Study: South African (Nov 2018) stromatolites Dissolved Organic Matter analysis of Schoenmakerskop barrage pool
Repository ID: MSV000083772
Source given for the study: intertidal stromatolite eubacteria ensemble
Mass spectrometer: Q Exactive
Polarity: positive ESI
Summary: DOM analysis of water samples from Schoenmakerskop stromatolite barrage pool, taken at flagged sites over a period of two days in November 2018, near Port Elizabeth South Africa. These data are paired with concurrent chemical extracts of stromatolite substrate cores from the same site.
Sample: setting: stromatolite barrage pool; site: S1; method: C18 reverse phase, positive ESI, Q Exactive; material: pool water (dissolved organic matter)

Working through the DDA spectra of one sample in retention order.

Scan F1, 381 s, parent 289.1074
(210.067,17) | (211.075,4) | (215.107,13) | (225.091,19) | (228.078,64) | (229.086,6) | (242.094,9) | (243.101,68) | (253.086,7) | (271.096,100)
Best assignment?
Likely formula C16H16O5 ([M+H]+, ion C16H17O5+). Confidence 0.97.
Assigned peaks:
  210.067: C14H10O2+•
  211.075: C14H11O2+ (C2H6O3 lost)
  215.107: C14H15O2+ (C2H2O3 lost)
  225.091: C15H13O2+ (CH2O2 + H2O lost)
  228.078: C14H12O3+•
  229.086: C14H13O3+ (C2H4O2 lost)
  243.101: C15H15O3+ (CH2O2 lost)
  253.086: C16H13O3+ (2 H2O lost)
  271.096: C16H15O4+ (H2O lost)

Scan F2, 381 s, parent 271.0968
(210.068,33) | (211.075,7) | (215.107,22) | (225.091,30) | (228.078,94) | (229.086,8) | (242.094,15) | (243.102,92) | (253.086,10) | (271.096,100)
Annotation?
Ion formula C16H15O4+; adduct and structure open. Confidence 1.00.
Assigned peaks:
  210.068: C14H10O2+•
  211.075: C14H11O2+ (C2H4O2 lost)
  215.107: C14H15O2+ (C2O2 lost)
  225.091: C15H13O2+ (CH2O2 lost)
  228.078: C14H12O3+•
  229.086: C14H13O3+ (C2H2O lost)
  242.094: C15H14O3+•
  243.102: C15H15O3+ (CO lost)
  253.086: C16H13O3+ (H2O lost)
  271.096: C16H15O4+ (precursor)

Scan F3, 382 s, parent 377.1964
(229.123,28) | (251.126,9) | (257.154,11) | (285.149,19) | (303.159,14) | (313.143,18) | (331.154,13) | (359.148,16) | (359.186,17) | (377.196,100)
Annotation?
Ion formula C21H29O6+; adduct and structure open. Confidence 1.00.
Assigned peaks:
  229.123: C15H17O2+
  257.154: C17H21O2+
  285.149: C18H21O3+ (C3H8O3 lost)
  303.159: C18H23O4+ (C3H6O2 lost)
  313.143: C19H21O4+ (C2H8O2 lost)
  331.154: C19H23O5+ (C2H6O lost)
  359.186: C21H27O5+ (H2O lost)
  377.196: C21H29O6+ (precursor)

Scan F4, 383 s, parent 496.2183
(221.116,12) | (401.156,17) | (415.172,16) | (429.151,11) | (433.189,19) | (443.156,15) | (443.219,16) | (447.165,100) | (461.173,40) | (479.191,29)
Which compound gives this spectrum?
Likely formula C24H30O10 ([M+NH4]+, ion C24H34NO10+). Confidence 0.96.
Assigned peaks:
  221.116: C13H17O3+
  447.165: C23H27O9+ (CH7NO lost)
  479.191: C24H31O10+ (NH3 lost)

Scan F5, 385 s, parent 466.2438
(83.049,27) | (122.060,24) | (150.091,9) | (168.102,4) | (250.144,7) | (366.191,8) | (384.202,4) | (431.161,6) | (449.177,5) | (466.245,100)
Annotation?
Ion formula C24H36NO8+; adduct and structure open. Confidence 0.92.
Assigned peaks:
  83.049: C5H7O+
  122.060: C7H8NO+
  150.091: C9H12NO+
  168.102: C9H14NO2+
  250.144: C14H20NO3+
  366.191: C19H28NO6+
  384.202: C19H30NO7+ (C5H6O lost)
  466.245: C24H36NO8+ (precursor)

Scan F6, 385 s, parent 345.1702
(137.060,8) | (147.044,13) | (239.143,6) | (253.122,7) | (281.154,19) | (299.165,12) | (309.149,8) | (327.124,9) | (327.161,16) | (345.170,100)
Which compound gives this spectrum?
Ion formula C20H25O5+; adduct and structure open. Confidence 1.00.
Assigned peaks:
  137.060: C8H9O2+
  147.044: C9H7O2+
  239.143: C17H19O+
  253.122: C17H17O2+ (C3H8O3 lost)
  281.154: C19H21O2+ (CH2O2 + H2O lost)
  299.165: C19H23O3+ (CH2O2 lost)
  309.149: C20H21O3+ (2 H2O lost)
  345.170: C20H25O5+ (precursor)

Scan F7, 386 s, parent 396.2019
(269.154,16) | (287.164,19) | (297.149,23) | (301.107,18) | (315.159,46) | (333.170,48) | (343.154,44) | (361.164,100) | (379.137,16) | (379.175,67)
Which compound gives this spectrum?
Likely formula C20H26O7 ([M+NH4]+, ion C20H30NO7+). Confidence 0.96.
Assigned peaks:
  269.154: C18H21O2+
  287.164: C18H23O3+
  297.149: C19H21O3+ (CH9NO4 lost)
  301.107: C17H17O5+ (C3H13NO2 lost)
  315.159: C19H23O4+ (CH7NO3 lost)
  333.170: C19H25O5+ (CH5NO2 lost)
  343.154: C20H23O5+ (2 H2O + NH3 lost)
  361.164: C20H25O6+ (H2O + NH3 lost)
  379.175: C20H27O7+ (NH3 lost)

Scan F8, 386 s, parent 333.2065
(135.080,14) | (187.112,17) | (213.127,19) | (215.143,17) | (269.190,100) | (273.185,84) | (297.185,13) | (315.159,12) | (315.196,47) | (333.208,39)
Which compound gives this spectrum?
Ion formula C20H29O4+; adduct and structure open. Confidence 1.00.
Assigned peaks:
  135.080: C9H11O+
  187.112: C13H15O+
  213.127: C15H17O+
  215.143: C15H19O+
  269.190: C19H25O+ (CH2O2 + H2O lost)
  273.185: C18H25O2+ (C2H4O2 lost)
  297.185: C20H25O2+ (2 H2O lost)
  315.196: C20H27O3+ (H2O lost)
  333.208: C20H29O4+ (precursor)

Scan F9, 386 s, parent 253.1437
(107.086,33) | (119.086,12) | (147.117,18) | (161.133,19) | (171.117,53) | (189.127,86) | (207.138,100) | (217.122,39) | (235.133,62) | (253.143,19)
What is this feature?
Ion formula C14H21O4+; adduct and structure open. Confidence 1.00.
Assigned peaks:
  107.086: C8H11+
  119.086: C9H11+
  147.117: C11H15+
  161.133: C12H17+ (C2H4O4 lost)
  171.117: C13H15+ (CH6O4 lost)
  189.127: C13H17O+ (CH2O2 + H2O lost)
  207.138: C13H19O2+ (CH2O2 lost)
  217.122: C14H17O2+ (2 H2O lost)
  235.133: C14H19O3+ (H2O lost)
  253.143: C14H21O4+ (precursor)

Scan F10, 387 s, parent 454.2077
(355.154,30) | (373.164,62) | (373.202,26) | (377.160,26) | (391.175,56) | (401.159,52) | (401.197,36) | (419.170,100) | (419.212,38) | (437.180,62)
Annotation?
Likely formula C22H28O9 ([M+NH4]+, ion C22H32NO9+). Confidence 0.96.
Assigned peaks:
  355.154: C21H23O5+ (CH9NO4 lost)
  373.164: C21H25O6+ (CH7NO3 lost)
  377.160: C20H25O7+ (C2H7NO2 lost)
  391.175: C21H27O7+ (CH5NO2 lost)
  401.159: C22H25O7+ (2 H2O + NH3 lost)
  419.170: C22H27O8+ (H2O + NH3 lost)
  437.180: C22H29O9+ (NH3 lost)

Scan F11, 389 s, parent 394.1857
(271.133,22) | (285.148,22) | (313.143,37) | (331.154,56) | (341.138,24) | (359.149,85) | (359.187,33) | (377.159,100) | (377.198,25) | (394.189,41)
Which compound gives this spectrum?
Likely formula C20H24O7 ([M+NH4]+, ion C20H28NO7+). Confidence 0.97.
Assigned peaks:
  271.133: C17H19O3+
  285.148: C18H21O3+
  313.143: C19H21O4+ (CH7NO3 lost)
  331.154: C19H23O5+ (CH5NO2 lost)
  341.138: C20H21O5+ (2 H2O + NH3 lost)
  359.149: C20H23O6+ (H2O + NH3 lost)
  377.159: C20H25O7+ (NH3 lost)
  394.189: C20H28NO7+ (precursor)

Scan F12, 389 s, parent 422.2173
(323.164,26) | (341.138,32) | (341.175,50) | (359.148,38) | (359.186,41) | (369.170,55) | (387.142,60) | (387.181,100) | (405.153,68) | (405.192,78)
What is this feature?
Likely formula C22H28O7 ([M+NH4]+, ion C22H32NO7+). Confidence 0.93.
Assigned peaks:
  323.164: C21H23O3+ (CH9NO4 lost)
  341.138: C20H21O5+ (C2H11NO2 lost)
  341.175: C21H25O4+ (CH7NO3 lost)
  359.148: C20H23O6+ (C2H9NO lost)
  359.186: C21H27O5+ (CH5NO2 lost)
  369.170: C22H25O5+ (2 H2O + NH3 lost)
  387.181: C22H27O6+ (H2O + NH3 lost)
